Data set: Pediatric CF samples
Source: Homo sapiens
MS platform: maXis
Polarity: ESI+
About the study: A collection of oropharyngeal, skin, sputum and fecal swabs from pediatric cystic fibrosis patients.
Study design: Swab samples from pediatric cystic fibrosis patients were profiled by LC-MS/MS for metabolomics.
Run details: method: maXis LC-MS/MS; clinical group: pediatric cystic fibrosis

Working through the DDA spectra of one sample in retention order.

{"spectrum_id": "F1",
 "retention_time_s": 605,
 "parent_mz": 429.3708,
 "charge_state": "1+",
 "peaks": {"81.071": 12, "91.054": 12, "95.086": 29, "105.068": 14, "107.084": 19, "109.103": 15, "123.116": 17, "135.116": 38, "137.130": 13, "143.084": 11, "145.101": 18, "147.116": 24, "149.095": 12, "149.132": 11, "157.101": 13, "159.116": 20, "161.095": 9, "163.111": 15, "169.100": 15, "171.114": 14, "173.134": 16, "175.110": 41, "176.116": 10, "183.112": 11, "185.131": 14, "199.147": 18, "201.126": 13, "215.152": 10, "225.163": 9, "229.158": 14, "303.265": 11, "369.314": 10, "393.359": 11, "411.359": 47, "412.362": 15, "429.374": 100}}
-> Composition C29H49O2+; not identified further.
Annotated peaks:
429.374: precursor
411.359: C29H47O+ (H2O lost)
369.314: C26H41O+ (C3H8O lost)
229.158: C16H21O+
225.163: C17H21+
199.147: C15H19+
175.110: C12H15O+
169.100: C13H13+
163.111: C11H15O+
159.116: C12H15+
157.101: C12H13+
149.132: C11H17+
147.116: C11H15+
145.101: C11H13+
135.116: C10H15+
123.116: C9H15+
95.086: C7H11+
91.054: C7H7+
81.071: C6H9+

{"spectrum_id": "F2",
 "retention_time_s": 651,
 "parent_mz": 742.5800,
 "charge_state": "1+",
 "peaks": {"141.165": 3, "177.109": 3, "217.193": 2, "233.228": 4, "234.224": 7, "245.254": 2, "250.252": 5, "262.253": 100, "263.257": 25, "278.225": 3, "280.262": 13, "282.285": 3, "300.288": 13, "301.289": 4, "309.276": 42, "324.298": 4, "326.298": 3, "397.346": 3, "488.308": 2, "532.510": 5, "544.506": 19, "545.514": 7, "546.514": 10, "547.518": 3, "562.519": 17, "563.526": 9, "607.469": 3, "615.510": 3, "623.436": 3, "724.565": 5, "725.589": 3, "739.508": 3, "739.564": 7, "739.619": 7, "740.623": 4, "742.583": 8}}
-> C42H80NO9+; most likely C42H79NO9 as [M+H]+. No structure assigned.
Annotated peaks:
742.583: precursor
562.519: C36H68NO3+
545.514: C33H69O5+
544.506: C36H66NO2+
532.510: C35H66NO2+
300.288: C18H38NO2+
280.262: C18H34NO+
262.253: C18H32N+
250.252: C17H32N+

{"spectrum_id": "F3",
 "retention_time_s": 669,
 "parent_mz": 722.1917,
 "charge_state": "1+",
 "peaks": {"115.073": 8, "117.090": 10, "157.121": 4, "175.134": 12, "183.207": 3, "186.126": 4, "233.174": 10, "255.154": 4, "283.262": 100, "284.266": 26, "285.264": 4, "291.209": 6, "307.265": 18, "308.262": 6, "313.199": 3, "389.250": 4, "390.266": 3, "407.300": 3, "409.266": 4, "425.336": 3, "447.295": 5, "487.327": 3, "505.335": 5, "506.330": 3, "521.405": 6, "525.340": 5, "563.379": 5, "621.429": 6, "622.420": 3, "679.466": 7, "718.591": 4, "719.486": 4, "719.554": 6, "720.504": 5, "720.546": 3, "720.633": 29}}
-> Level 4: C30H37BrFN7O8 | [M+H]+.
Annotated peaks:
291.209: C22H27+
233.174: C12H25O4+
175.134: C7H16FN4+
157.121: C9H17O2+
117.090: C6H13O2+

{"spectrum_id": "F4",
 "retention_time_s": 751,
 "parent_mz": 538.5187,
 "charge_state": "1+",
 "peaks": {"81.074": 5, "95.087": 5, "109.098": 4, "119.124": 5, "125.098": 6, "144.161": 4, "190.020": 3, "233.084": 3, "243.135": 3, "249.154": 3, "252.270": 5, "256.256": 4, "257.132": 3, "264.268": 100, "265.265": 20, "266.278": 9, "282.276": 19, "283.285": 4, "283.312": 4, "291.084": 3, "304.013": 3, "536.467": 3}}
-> Level 3: Cer 18:1;O2/16:0 | C34H67NO3 | [M+H]+.
Annotated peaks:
264.268: C18H34N+
